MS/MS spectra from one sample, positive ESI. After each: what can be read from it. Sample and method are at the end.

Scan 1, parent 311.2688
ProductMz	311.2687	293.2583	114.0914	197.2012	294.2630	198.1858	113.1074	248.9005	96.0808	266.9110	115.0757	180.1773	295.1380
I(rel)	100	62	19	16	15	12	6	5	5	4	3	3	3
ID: Peaks explained: 293.2583 C18H33N2O+, 198.1858 C12H24NO+, 197.2012 C12H25N2+, 114.0914 C6H12NO+. The ion is C18H35N2O2+. (p = 0.97). Retention time: 3.8 min.
Ranked candidates for C18H34N2O2 [M+H]+: 1,8-diazacycloicosane-2,9-dione, O=C1CCCCCCCCCCCNC(=O)CCCCCN1 0.43 | none of these 0.57

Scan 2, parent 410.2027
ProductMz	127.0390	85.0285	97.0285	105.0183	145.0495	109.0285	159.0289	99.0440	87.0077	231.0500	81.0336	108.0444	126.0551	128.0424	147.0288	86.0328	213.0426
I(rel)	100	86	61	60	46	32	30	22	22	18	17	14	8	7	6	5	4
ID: Likely formula C17H28O10 ([M+NH4]+, ion C17H32NO10+). (p = 0.91). Retention time: 3.5 min.
Ranked candidates for C17H28O10 [M+NH4]+: CCCCCCCC(=O)OC1OC(COC(=O)CC(=O)O)C(O)C(O)C1O (in silico) 0.19 | none of these 0.81

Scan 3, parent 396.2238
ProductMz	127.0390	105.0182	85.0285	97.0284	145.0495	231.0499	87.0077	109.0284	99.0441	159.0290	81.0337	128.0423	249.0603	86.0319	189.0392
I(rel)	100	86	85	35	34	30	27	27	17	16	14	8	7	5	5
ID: Assigned ions: 145.0495 C6H9O4+, 127.0390 C6H7O3+, 105.0182 C3H5O4+, 97.0284 C5H5O2+, 87.0077 C3H3O3+, 85.0285 C4H5O2+. Likely formula C17H30O9 ([M+NH4]+, ion C17H34NO9+). Class: Fatty Acyls. (p = 1.00). Retention time: 3.6 min.
Ranked candidates for C17H30O9 [M+NH4]+: CCCCCCCCOC1OC(COC(=O)CC(=O)O)C(O)C(O)C1O (in silico) 0.17 | none of these 0.83

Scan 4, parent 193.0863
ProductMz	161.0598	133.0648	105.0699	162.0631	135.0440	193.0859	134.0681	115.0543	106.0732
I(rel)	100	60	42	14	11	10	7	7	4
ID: Assigned ions: 161.0598 C10H9O2+, 133.0648 C9H9O+. The ion is C11H13O3+. Class: Phenols. (p = 1.00). Retention time: 4.3 min.

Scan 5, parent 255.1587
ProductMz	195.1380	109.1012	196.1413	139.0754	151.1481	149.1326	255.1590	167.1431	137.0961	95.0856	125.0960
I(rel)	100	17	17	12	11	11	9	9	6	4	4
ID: Peaks explained: 195.1380 C12H19O2+, 139.0754 C8H11O2+, 109.1012 C8H13+. Likely formula C14H22O4 ([M+H]+, ion C14H23O4+). (p = 0.90). Retention time: 4.2 min.

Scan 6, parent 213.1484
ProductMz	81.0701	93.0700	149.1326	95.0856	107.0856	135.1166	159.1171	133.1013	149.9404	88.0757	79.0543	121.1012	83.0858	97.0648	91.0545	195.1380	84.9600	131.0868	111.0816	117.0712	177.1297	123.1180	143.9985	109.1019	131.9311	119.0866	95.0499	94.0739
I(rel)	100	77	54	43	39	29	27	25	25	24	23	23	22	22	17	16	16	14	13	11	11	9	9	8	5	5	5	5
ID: The ion is C12H21O3+. (p = 1.00). Retention time: 3.8 min.

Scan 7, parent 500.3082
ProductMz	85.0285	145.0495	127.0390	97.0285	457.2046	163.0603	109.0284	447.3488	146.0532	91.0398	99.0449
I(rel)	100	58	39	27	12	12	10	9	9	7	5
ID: Likely formula C22H42O11 ([M+NH4]+, ion C22H46NO11+). Class: Fatty Acyls. (p = 0.99). Retention time: 3.5 min.
Ranked candidates for C22H42O11 [M+NH4]+: decyl beta-maltopyranoside, CCCCCCCCCCOC1OC(CO)C(OC2OC(CO)C(O)C(O)C2O)C(O)C1O 0.10 | CCCCCCCCCCOC1OC(CO)C(O)C(O)C1OC1OC(CO)C(O)C(O)C1O 0.07 | none of these 0.83

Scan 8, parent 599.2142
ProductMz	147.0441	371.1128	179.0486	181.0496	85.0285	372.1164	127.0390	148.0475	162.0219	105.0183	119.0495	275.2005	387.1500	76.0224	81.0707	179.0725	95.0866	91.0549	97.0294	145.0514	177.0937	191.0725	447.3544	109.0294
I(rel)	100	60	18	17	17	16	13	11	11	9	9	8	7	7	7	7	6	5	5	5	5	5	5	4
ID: Likely formula C31H34O12 ([M+H]+, ion C31H35O12+). Another ion of the same compound would help confirm this. (p = 0.91). Retention time: 3.6 min.

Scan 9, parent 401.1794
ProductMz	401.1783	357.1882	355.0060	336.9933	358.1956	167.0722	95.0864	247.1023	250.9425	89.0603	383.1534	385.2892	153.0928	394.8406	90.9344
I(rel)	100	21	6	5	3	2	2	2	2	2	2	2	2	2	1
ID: Likely formula C17H30O9 ([M+Na]+, ion C17H30NaO9+). Another ion of the same compound would help confirm this. (p = 0.92). Retention time: 3.6 min.

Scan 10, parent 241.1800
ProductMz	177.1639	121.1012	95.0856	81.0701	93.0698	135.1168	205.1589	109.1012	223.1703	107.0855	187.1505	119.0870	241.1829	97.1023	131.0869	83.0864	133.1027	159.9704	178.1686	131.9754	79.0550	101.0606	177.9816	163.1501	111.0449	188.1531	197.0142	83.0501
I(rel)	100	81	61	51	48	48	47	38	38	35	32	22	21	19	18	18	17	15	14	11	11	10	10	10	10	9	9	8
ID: The ion is C14H25O3+. (p = 0.99). Retention time: 3.8 min.

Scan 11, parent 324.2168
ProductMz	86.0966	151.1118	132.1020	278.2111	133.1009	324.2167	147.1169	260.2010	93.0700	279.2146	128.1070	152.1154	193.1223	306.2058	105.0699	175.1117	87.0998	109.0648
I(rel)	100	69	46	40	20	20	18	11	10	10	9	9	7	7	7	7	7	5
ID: [M+H]+, C18H29NO4, CCC=CCC1C(=O)CCC1CC(=O)NC(C(=O)O)C(C)CC, JA-L-Ile [level 2] Isomers are not excluded. Class: Carboxylic acids and derivatives. Retention time: 4.1 min.

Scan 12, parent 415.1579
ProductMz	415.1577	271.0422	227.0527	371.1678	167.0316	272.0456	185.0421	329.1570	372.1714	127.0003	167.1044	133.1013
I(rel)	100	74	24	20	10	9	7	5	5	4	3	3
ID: Likely formula C17H28O10 ([M+Na]+, ion C17H28NaO10+). (p = 0.94). Retention time: 3.4 min.
Ranked candidates for C17H28O10 [M+Na]+: CCCCCCCC(=O)OC1OC(COC(=O)CC(=O)O)C(O)C(O)C1O (in silico) 0.19 | none of these 0.81

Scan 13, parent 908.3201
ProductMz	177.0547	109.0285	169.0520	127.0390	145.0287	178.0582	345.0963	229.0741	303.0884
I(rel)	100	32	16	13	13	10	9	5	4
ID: Main product ions: 177.0547 C10H9O3+, 127.0390 C6H7O3+, 109.0285 C6H5O2+. Likely formula C42H50O21 ([M+NH4]+, ion C42H54NO21+). Class: Carboxylic acids and derivatives. (p = 0.91). Retention time: 4.2 min.

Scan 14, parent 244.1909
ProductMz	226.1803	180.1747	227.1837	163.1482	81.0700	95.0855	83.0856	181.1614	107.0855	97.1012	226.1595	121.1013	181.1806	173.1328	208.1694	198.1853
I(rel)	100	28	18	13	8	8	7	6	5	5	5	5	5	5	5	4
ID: Likely formula C13H25NO3 ([M+H]+, ion C13H26NO3+). Class: Fatty Acyls. (p = 0.97). Retention time: 3.7 min.
Ranked candidates for C13H25NO3 [M+H]+: 13-amino-13-oxotridecanoic acid, NC(=O)CCCCCCCCCCCC(=O)O (in silico) 0.21 | none of these 0.79

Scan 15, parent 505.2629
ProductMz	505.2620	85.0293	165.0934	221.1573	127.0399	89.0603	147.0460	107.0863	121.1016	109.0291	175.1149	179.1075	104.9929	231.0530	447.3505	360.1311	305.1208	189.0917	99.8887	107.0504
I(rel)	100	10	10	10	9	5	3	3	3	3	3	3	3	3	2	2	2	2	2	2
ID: Likely formula C22H42O11 ([M+Na]+, ion C22H42NaO11+). Class: Fatty Acyls. Another ion of the same compound would help confirm this. (p = 0.92). Retention time: 3.5 min.

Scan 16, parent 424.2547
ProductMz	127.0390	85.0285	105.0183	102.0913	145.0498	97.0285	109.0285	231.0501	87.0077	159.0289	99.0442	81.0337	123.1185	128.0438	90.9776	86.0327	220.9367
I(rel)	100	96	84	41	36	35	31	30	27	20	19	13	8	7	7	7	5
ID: Fragment formulas: 145.0498 C6H9O4+, 127.0390 C6H7O3+, 109.0285 C6H5O2+, 105.0183 C3H5O4+, 97.0285 C5H5O2+, 85.0285 C4H5O2+. The ion is C19H38NO9+. Class: Fatty Acyls. (p = 0.99). Retention time: 4.1 min.

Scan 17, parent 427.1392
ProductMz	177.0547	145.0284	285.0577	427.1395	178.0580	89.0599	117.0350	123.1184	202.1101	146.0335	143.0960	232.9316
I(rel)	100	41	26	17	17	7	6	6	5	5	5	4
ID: The ion is C23H23O8+. Another ion of the same compound would help confirm this. (p = 0.97). Retention time: 3.9 min.

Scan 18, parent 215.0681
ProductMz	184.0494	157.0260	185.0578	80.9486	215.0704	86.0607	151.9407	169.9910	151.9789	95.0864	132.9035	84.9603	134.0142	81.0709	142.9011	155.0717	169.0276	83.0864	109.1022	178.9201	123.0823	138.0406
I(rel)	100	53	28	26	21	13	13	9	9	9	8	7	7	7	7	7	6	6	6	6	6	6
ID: The ion is C11H12NaO3+. Another ion of the same compound would help confirm this. (p = 0.98). Retention time: 4.3 min.

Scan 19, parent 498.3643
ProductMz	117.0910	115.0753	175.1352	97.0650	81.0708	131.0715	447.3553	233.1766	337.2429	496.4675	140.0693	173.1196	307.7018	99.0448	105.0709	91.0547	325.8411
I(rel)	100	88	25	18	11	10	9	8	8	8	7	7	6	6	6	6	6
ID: The ion is C24H52NO9+. (p = 0.97). Retention time: 4.0 min.

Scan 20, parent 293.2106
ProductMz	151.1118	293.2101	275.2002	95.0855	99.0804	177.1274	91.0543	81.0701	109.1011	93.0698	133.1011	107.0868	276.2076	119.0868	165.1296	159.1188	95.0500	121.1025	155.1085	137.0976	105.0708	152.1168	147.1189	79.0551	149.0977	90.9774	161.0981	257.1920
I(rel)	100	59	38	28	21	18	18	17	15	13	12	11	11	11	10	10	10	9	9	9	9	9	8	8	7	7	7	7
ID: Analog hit: FA 18:3;O | [M+H-H2O]+ | delta +15.9949 | +O. 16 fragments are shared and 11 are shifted. Ion formula C18H29O3+. The scaffold is a hypothesis. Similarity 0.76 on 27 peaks. Retention time: 4.2 min.

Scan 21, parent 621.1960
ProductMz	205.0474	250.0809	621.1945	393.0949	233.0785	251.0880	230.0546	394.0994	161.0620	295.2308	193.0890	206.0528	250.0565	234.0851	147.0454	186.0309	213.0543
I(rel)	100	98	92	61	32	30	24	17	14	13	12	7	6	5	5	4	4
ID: Likely formula C31H34O12 ([M+Na]+, ion C31H34NaO12+). (p = 0.96). Retention time: 3.6 min.
Ranked candidates for C31H34O12 [M+Na]+: COc1cc(C(O)C(CO)Oc2c(OC)cc(C3Oc4c(O)cc(C=CC=O)cc4C3CO)cc2OC)cc(OC)c1O (in silico) 0.12 | COc1cc(C(O)C(CO)Oc2c(OC)cc(C3Oc4c(OC)cc(C=CC(=O)O)cc4C3CO)cc2OC)ccc1O (in silico) 0.03 | none of these 0.85

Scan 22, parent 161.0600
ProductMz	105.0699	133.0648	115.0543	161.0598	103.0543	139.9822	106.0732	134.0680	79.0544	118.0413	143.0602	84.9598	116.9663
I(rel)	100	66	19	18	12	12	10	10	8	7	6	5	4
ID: The ion is C10H9O2+. (p = 1.00). Retention time: 4.3 min.

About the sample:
Sample origin: Zea mays
Acquired on: Q-Exactive
Preparation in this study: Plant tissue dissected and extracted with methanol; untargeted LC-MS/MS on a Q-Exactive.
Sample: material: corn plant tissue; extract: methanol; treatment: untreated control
Study: Corn-Bacillus Interaction V
